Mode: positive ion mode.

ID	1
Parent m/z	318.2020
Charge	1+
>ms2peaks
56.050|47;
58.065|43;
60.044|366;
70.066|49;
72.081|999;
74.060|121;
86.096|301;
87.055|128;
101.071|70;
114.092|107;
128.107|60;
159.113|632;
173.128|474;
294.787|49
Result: Ion C14H28N3O5+, likely [M+H]+ of C14H27N3O5; structure open. Likely class: Carboxylic acids and derivatives. Retention time: 4.7 min. Energy setting: 50.
Assigned peaks: m/z 56.050 C3H6N+ | m/z 58.065 C3H8N+ | m/z 60.044 C2H6NO+ | m/z 70.066 C4H8N+ | m/z 72.081 C4H10N+ | m/z 74.060 C3H8NO+ | m/z 86.096 C5H12N+ | m/z 87.055 C3H7N2O+ | m/z 101.071 C4H9N2O+ | m/z 114.092 C6H12NO+ | m/z 128.107 C7H14NO+ (C7H14N2O4 lost) | m/z 159.113 C7H15N2O2+ (C7H13NO3 lost) | m/z 173.128 C8H17N2O2+ (C6H11NO3 lost)
Ranked candidates for C14H27N3O5 [M+H]+: Ser-Val-Leu, CC(C)CC(NC(=O)C(NC(=O)C(N)CO)C(C)C)C(=O)O 0.12 | Ser-Leu-Val, CC(C)CC(NC(=O)C(N)CO)C(=O)NC(C(=O)O)C(C)C 0.06 | Ser-Val-Ile, CCC(C)C(NC(=O)C(NC(=O)C(N)CO)C(C)C)C(=O)O 0.04 | something else 0.78

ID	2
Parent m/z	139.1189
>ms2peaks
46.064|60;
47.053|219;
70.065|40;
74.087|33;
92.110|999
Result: Unknown. Retention time: 4.7 min. Energy setting: 50.

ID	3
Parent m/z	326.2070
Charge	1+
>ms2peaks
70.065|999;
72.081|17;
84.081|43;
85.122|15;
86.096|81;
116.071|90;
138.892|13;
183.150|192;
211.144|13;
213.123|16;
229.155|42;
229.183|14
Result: Ion C16H28N3O4+, likely [M+H]+ of C16H27N3O4; structure open. Retention time: 4.7 min. Energy setting: 50.
Assigned peaks: m/z 70.065 C4H8N+ | m/z 84.081 C5H10N+ | m/z 86.096 C5H12N+ | m/z 116.071 C5H10NO2+ | m/z 183.150 C10H19N2O+ (C6H9NO3 lost) | m/z 229.155 C11H21N2O3+ (C5H7NO lost)
Ranked candidates for C16H27N3O4 [M+H]+: Pro-Ile-Pro, CCC(C)C(NC(=O)C1CCCN1)C(=O)N1CCCC1C(=O)O 0.16 | Ile-Pro-Pro, CCC(C)C(N)C(=O)N1CCCC1C(=O)N1CCCC1C(=O)O 0.08 | Pro-Leu-Pro, CC(C)CC(NC(=O)C1CCCN1)C(=O)N1CCCC1C(=O)O 0.07 | something else 0.69

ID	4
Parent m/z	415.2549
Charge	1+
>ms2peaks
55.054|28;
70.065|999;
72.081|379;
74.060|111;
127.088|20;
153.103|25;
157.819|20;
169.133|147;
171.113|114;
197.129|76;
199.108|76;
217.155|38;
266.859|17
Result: Ion C19H35N4O6+, likely [M+H]+ of C19H34N4O6; structure open. Likely class: Polypeptides. Retention time: 4.7 min. Energy setting: 50.
Assigned peaks: m/z 70.065 C4H8N+ | m/z 72.081 C4H10N+ | m/z 74.060 C3H8NO+ | m/z 169.133 C9H17N2O+ | m/z 171.113 C8H15N2O2+ | m/z 197.129 C10H17N2O2+ | m/z 199.108 C9H15N2O3+
Ranked candidates for C19H34N4O6 [M+H]+: CC(C)C(NC(=O)C(NC(=O)C1CCCN1C(=O)C(N)C(C)O)C(C)C)C(=O)O (in silico) 0.21 | something else 0.79

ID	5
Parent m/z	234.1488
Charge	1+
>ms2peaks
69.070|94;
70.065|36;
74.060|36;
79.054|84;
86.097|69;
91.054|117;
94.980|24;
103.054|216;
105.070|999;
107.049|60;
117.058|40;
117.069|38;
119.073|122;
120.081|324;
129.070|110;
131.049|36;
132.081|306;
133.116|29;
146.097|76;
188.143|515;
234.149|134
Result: Composition C14H20NO2+; not identified further. Retention time: 4.7 min. Energy setting: 50.
Assigned peaks: m/z 69.070 C5H9+ (C9H11NO2 lost) | m/z 79.054 C6H7+ (C8H13NO2 lost) | m/z 86.097 C5H12N+ (C9H8O2 lost) | m/z 91.054 C7H7+ (C7H13NO2 lost) | m/z 103.054 C8H7+ (C6H13NO2 lost) | m/z 105.070 C8H9+ (C6H11NO2 lost) | m/z 107.049 C7H7O+ (C7H13NO lost) | m/z 119.073 C8H9N+• | m/z 120.081 C8H10N+ (C6H10O2 lost) | m/z 129.070 C10H9+ (C4H11NO2 lost) | m/z 132.081 C9H10N+ (C5H10O2 lost) | m/z 146.097 C10H12N+ (C4H8O2 lost) | m/z 188.143 C13H18N+ (CH2O2 lost) | m/z 234.149 precursor

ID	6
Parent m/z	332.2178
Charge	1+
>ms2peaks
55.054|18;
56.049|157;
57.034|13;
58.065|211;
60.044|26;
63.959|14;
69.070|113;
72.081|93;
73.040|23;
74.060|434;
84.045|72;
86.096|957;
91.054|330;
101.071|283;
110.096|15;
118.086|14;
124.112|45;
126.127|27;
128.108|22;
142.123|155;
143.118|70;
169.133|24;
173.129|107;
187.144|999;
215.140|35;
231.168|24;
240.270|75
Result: Ion C15H30N3O5+, likely [M+H]+ of C15H29N3O5; structure open. Retention time: 4.7 min. Energy setting: 50.
Assigned peaks: m/z 56.049 C3H6N+ | m/z 58.065 C3H8N+ | m/z 69.070 C5H9+ | m/z 72.081 C4H10N+ | m/z 74.060 C3H8NO+ | m/z 84.045 C4H6NO+ | m/z 86.096 C5H12N+ | m/z 91.054 C7H7+ | m/z 101.071 C4H9N2O+ | m/z 124.112 C8H14N+ | m/z 142.123 C8H16NO+ (C7H14N2O4 lost) | m/z 143.118 C7H15N2O+ (C8H15NO4 lost) | m/z 173.129 C8H17N2O2+ (C7H13NO3 lost) | m/z 187.144 C9H19N2O2+ (C6H11NO3 lost)
Ranked candidates for C15H29N3O5 [M+H]+: Ile-Thr-Val, CCC(C)C(N)C(=O)NC(C(=O)NC(C(=O)O)C(C)C)C(C)O 0.50 | Leu-Thr-Val, CC(C)CC(N)C(=O)NC(C(=O)NC(C(=O)O)C(C)C)C(C)O 0.08 | something else 0.42

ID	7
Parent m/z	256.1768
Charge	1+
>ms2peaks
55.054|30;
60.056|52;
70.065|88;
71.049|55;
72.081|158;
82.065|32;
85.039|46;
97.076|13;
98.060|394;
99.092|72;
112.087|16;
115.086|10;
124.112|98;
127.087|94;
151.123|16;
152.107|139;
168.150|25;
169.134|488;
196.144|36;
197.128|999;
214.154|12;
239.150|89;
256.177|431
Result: Ion C11H22N5O2+, likely [M+H]+ of C11H21N5O2; structure open. Likely class: Carboxylic acids and derivatives. Retention time: 4.7 min. Energy setting: 50.
Assigned peaks: m/z 70.065 C4H8N+ (C7H14N4O2 lost) | m/z 71.049 C4H7O+ (C7H15N5O lost) | m/z 72.081 C4H10N+ (C7H12N4O2 lost) | m/z 85.039 C3H5N2O+ (C8H17N3O lost) | m/z 98.060 C5H8NO+ (C6H14N4O lost) | m/z 99.092 C5H11N2+ (C6H11N3O2 lost) | m/z 124.112 C8H14N+ (C3H8N4O2 lost) | m/z 127.087 C6H11N2O+ (C5H11N3O lost) | m/z 152.107 C9H14NO+ (C2H8N4O lost) | m/z 169.134 C9H17N2O+ (C2H5N3O lost) | m/z 197.128 C10H17N2O2+ (CH5N3 lost) | m/z 239.150 C11H19N4O2+ (NH3 lost) | m/z 256.177 precursor
Ranked candidates for C11H21N5O2 [M+H]+: CC(C)C1NC(=O)C(CCCNC(=N)N)NC1=O (in silico) 0.20 | something else 0.80

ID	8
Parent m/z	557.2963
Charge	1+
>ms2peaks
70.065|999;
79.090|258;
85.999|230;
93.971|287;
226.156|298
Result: No confident match or formula. Retention time: 4.7 min. Energy setting: 50.

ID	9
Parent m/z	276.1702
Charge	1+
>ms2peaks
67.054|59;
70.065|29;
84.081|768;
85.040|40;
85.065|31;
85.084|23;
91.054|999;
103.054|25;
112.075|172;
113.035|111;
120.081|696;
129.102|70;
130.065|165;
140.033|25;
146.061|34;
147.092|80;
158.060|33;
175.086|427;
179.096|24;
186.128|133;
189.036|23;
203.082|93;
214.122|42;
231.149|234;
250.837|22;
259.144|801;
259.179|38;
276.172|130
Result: Ion C15H22N3O2+, likely [M+H]+ of C15H21N3O2; structure open. Likely class: Carboxylic acids and derivatives. Retention time: 4.7 min. Energy setting: 50.
Assigned peaks: m/z 67.054 C5H7+ | m/z 84.081 C5H10N+ (C10H12N2O2 lost) | m/z 91.054 C7H7+ (C8H15N3O2 lost) | m/z 112.075 C6H10NO+ (C9H12N2O lost) | m/z 113.035 C4H5N2O2+ (C11H17N lost) | m/z 120.081 C8H10N+ (C7H12N2O2 lost) | m/z 129.102 C6H13N2O+ (C9H9NO lost) | m/z 130.065 C9H8N+ (C6H14N2O2 lost) | m/z 147.092 C9H11N2+ (C6H11NO2 lost) | m/z 175.086 C10H11N2O+ (C5H11NO lost) | m/z 186.128 C13H16N+ (C2H6N2O2 lost) | m/z 203.082 C11H11N2O2+ (C4H11N lost) | m/z 214.122 C14H16NO+ (CH6N2O lost) | m/z 231.149 C14H19N2O+ (CH3NO lost) | m/z 259.144 C15H19N2O2+ (NH3 lost) | m/z 276.172 precursor
Ranked candidates for C15H21N3O2 [M+H]+: 3-(4-aminobutyl)-6-benzylpiperazine-2,5-dione, NCCCCC1NC(=O)C(Cc2ccccc2)NC1=O 0.17 | CC(C)(N)CC1NC(=O)C(Cc2ccccc2)NC1=O (in silico) 0.05 | something else 0.78

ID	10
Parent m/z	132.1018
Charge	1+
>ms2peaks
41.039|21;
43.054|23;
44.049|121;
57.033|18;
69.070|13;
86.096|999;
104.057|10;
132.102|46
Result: Formula C6H13NO2, ion [M+H]+. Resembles Leucine (CC(C)CC(N)C(=O)O) but not peak for peak; possibly an isomer. The isomer Norleucine (CCCCC(N)C(=O)O) fits about as well. (Organic acids and derivatives / Carboxylic acids and derivatives). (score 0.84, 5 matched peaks). Retention time: 4.7 min. Energy setting: 50.
Assigned peaks: m/z 41.039 C3H5+ (C3H9NO2 lost) | m/z 43.054 C3H7+ (C3H7NO2 lost) | m/z 44.049 C2H6N+ (C4H8O2 lost) | m/z 69.070 C5H9+ (CH5NO2 lost) | m/z 86.096 C5H12N+ (CH2O2 lost) | m/z 132.102 precursor

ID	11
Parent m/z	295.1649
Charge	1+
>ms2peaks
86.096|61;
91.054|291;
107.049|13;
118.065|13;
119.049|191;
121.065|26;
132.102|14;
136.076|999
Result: Composition C15H23N2O4+; not identified further. Likely class: Carboxylic acids and derivatives. Retention time: 4.7 min. Energy setting: 50.
Assigned peaks: m/z 86.096 C5H12N+ | m/z 91.054 C7H7+ | m/z 119.049 C8H7O+ (C7H16N2O3 lost) | m/z 136.076 C8H10NO+ (C7H13NO3 lost)

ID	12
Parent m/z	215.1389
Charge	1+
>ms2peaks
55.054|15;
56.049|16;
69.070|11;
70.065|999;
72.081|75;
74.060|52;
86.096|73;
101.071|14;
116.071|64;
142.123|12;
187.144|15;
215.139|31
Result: [M+H]+ of H-Pro-Val-OH (C10H18N2O3); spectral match. N1CCCC1C(=O)NC(C(=O)O)C(C)C. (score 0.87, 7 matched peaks). Retention time: 4.7 min. Energy setting: 50.
Assigned peaks: m/z 55.054 C4H7+ (C6H12N2O3 lost) | m/z 69.070 C5H9+ (C5H10N2O3 lost) | m/z 70.065 C4H8N+ pyrrolinium (proline/pyrrolidine immonium) | m/z 72.081 C4H10N+ valine immonium | m/z 74.060 C3H8NO+ (C7H11NO2 lost) | m/z 86.096 C5H12N+ (C5H7NO3 lost) | m/z 116.071 C5H10NO2+ (C5H9NO lost) | m/z 187.144 C9H19N2O2+ (CO lost) | m/z 215.139 precursor

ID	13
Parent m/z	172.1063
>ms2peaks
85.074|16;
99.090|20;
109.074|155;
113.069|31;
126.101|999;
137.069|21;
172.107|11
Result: No annotation. Retention time: 4.7 min. Energy setting: 50.

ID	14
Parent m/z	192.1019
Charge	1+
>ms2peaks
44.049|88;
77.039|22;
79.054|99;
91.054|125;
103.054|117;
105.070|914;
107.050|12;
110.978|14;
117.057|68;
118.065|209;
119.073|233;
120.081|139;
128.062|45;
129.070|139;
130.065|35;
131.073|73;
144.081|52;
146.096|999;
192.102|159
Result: Composition C11H14NO2+; not identified further. Retention time: 4.7 min. Energy setting: 50.
Assigned peaks: m/z 44.049 C2H6N+ (C9H8O2 lost) | m/z 79.054 C6H7+ (C5H7NO2 lost) | m/z 91.054 C7H7+ (C4H7NO2 lost) | m/z 103.054 C8H7+ (C3H7NO2 lost) | m/z 105.070 C8H9+ (C3H5NO2 lost) | m/z 118.065 C8H8N+ (C3H6O2 lost) | m/z 119.073 C8H9N+• | m/z 120.081 C8H10N+ (C3H4O2 lost) | m/z 129.070 C10H9+ (CH5NO2 lost) | m/z 144.081 C10H10N+ (CH4O2 lost) | m/z 146.096 C10H12N+ (CH2O2 lost) | m/z 192.102 precursor

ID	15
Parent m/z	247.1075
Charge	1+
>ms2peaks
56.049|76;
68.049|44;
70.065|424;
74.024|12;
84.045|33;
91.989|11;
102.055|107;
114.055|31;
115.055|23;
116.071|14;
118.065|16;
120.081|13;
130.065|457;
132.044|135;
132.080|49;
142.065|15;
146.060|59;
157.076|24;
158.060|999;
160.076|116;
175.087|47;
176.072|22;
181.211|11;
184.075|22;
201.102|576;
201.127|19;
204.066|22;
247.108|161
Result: Ion C13H15N2O3+, likely [M+H]+ of C13H14N2O3; structure open. Likely class: Carboxylic acids and derivatives. Retention time: 4.7 min. Energy setting: 50.
Assigned peaks: m/z 56.049 C3H6N+ (C10H9NO3 lost) | m/z 68.049 C4H6N+ (C9H9NO3 lost) | m/z 70.065 C4H8N+ (C9H7NO3 lost) | m/z 102.055 C4H8NO2+ (C9H7NO lost) | m/z 130.065 C9H8N+ (C4H7NO3 lost) | m/z 132.044 C8H6NO+ (C5H9NO2 lost) | m/z 132.080 C9H10N+ (C4H5NO3 lost) | m/z 146.060 C9H8NO+ (C4H7NO2 lost) | m/z 158.060 C10H8NO+ (C3H7NO2 lost) | m/z 160.076 C10H10NO+ (C3H5NO2 lost) | m/z 175.087 C10H11N2O+ (C3H4O2 lost) | m/z 201.102 C12H13N2O+ (CH2O2 lost) | m/z 247.108 precursor
Ranked candidates for C13H14N2O3 [M+H]+: CC1NC(C(=O)O)CC12C(=O)Nc1ccccc12 (in silico) 0.10 | CC1NC(C)C2(OC1=O)C(=O)Nc1ccccc12 (in silico) 0.03 | something else 0.87

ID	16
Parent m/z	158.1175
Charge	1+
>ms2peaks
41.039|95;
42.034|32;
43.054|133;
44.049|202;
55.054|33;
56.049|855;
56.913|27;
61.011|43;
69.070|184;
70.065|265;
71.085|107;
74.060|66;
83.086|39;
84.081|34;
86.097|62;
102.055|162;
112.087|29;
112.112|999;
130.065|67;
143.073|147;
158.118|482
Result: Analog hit: tert-leucine | CC(C)(C)C(N)C(=O)O | [M+H]+ | delta +26.0157 | +C2H2. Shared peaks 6, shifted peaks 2. Likely C8H15NO2, observed as [M+H]+. Treat the relationship as a lead only. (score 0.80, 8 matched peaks). Retention time: 4.7 min. Energy setting: 50.
Assigned peaks: m/z 41.039 C3H5+ (C5H11NO2 lost) | m/z 42.034 C2H4N+ (C6H12O2 lost) | m/z 44.049 C2H6N+ (C6H10O2 lost) | m/z 56.049 C3H6N+ (C5H10O2 lost) | m/z 69.070 C5H9+ (C3H7NO2 lost) | m/z 70.065 C4H8N+ (C4H8O2 lost) | m/z 84.081 C5H10N+ (C3H6O2 lost) | m/z 86.097 C5H12N+ (C3H4O2 lost) | m/z 112.112 C7H14N+ (CH2O2 lost) | m/z 158.118 precursor

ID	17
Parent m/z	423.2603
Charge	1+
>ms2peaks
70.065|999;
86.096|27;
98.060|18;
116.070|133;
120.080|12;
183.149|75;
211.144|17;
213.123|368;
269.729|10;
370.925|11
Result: Ion C21H35N4O5+, likely [M+H]+ of C21H34N4O5; structure open. Likely class: Polypeptides. Retention time: 4.7 min. Energy setting: 50.
Assigned peaks: m/z 70.065 C4H8N+ | m/z 116.070 C5H10NO2+ | m/z 183.149 C10H19N2O+ | m/z 213.123 C10H17N2O3+
Ranked candidates for C21H34N4O5 [M+H]+: CC(C)CC(NC(=O)C1CCCN1)C(=O)N1CCCC1C(=O)N1CCCC1C(=O)O (in silico) 0.07 | CCC(C)C(NC(=O)C1CCCN1)C(=O)N1CCCC1C(=O)N1CCCC1C(=O)O (in silico) 0.06 | something else 0.87

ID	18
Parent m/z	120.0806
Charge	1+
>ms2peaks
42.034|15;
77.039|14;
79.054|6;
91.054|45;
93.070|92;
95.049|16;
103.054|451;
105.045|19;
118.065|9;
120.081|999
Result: Composition C8H10N+; not identified further. May be an in-source fragment. Retention time: 4.7 min. Energy setting: 50.
Assigned peaks: m/z 91.054 C7H7+ (CH3N lost) | m/z 93.070 C7H9+ (HCN lost) | m/z 103.054 C8H7+ (NH3 lost) | m/z 120.081 precursor

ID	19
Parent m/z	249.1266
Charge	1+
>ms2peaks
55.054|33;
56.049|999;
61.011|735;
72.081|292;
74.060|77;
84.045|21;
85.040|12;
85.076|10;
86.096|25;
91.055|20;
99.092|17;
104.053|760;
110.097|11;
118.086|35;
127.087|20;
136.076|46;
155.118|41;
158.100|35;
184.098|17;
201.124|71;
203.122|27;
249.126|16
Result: Level 3: C10H20N2O3S | [M+H]+ | met-val or isomer | CSCCC(N)C(=O)NC(C(=O)O)C(C)C. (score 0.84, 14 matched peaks). Retention time: 4.7 min. Energy setting: 50.
Assigned peaks: m/z 55.054 C4H7+ (C6H14N2O3S lost) | m/z 56.049 C3H6N+ (C7H15NO3S lost) | m/z 61.011 C2H5S+ (C8H16N2O3 lost) | m/z 72.081 C4H10N+ (C6H11NO3S lost) | m/z 74.060 C3H8NO+ (C7H13NO2S lost) | m/z 84.045 C4H6NO+ (C6H15NO2S lost) | m/z 86.096 C5H12N+ (C5H9NO3S lost) | m/z 104.053 C4H10NS+ (C6H11NO3 lost) | m/z 118.086 C5H12NO2+ (C5H9NOS lost) | m/z 127.087 C6H11N2O+ (C4H10O2S lost) | m/z 136.076 C8H10NO+ (C2H11NO2S lost) | m/z 155.118 C8H15N2O+ (C2H6O2S lost) | m/z 158.100 C8H16NS+ (C2H5NO3 lost) | m/z 201.124 C9H17N2O3+ (CH4S lost) | m/z 203.122 C9H19N2OS+ (CH2O2 lost) | m/z 249.126 precursor

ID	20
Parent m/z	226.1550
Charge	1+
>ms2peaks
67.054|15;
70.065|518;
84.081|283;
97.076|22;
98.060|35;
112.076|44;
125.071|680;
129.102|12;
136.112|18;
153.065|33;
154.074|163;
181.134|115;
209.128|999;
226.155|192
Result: Composition C11H20N3O2+; not identified further. Likely class: Carboxylic acids and derivatives. Retention time: 4.7 min. Energy setting: 50.
Assigned peaks: m/z 70.065 C4H8N+ (C7H12N2O2 lost) | m/z 84.081 C5H10N+ (C6H10N2O2 lost) | m/z 112.076 C6H10NO+ (C5H10N2O lost) | m/z 125.071 C6H9N2O+ (C5H11NO lost) | m/z 154.074 C7H10N2O2+• | m/z 181.134 C10H17N2O+ (CH3NO lost) | m/z 209.128 C11H17N2O2+ (NH3 lost) | m/z 226.155 precursor

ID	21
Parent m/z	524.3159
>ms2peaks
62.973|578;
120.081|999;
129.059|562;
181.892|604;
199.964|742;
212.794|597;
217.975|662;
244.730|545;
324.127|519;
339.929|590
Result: Unassigned. Retention time: 4.7 min. Energy setting: 50.

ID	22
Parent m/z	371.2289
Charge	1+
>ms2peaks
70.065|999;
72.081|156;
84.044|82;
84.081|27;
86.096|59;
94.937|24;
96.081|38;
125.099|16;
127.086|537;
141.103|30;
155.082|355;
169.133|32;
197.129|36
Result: Ion C17H31N4O5+, likely [M+H]+ of C17H30N4O5; structure open. Likely class: Polypeptides. Retention time: 4.7 min. Energy setting: 50.
Assigned peaks: m/z 70.065 C4H8N+ | m/z 72.081 C4H10N+ | m/z 84.044 C4H6NO+ | m/z 86.096 C5H12N+ | m/z 127.086 C6H11N2O+ | m/z 155.082 C7H11N2O2+
Ranked candidates for C17H30N4O5 [M+H]+: CC(C)C(NC(=O)C(NC(=O)C1CCCN1C(=O)CN)C(C)C)C(=O)O (in silico) 0.22 | something else 0.78

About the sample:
Source: Escherichia coli
Mass spectrometer: Thermo Orbitrap Exploris 240
Time: 4 h
Strain: clinical isolate
Material: culture supernatant
Dose: 4x MIC
Study: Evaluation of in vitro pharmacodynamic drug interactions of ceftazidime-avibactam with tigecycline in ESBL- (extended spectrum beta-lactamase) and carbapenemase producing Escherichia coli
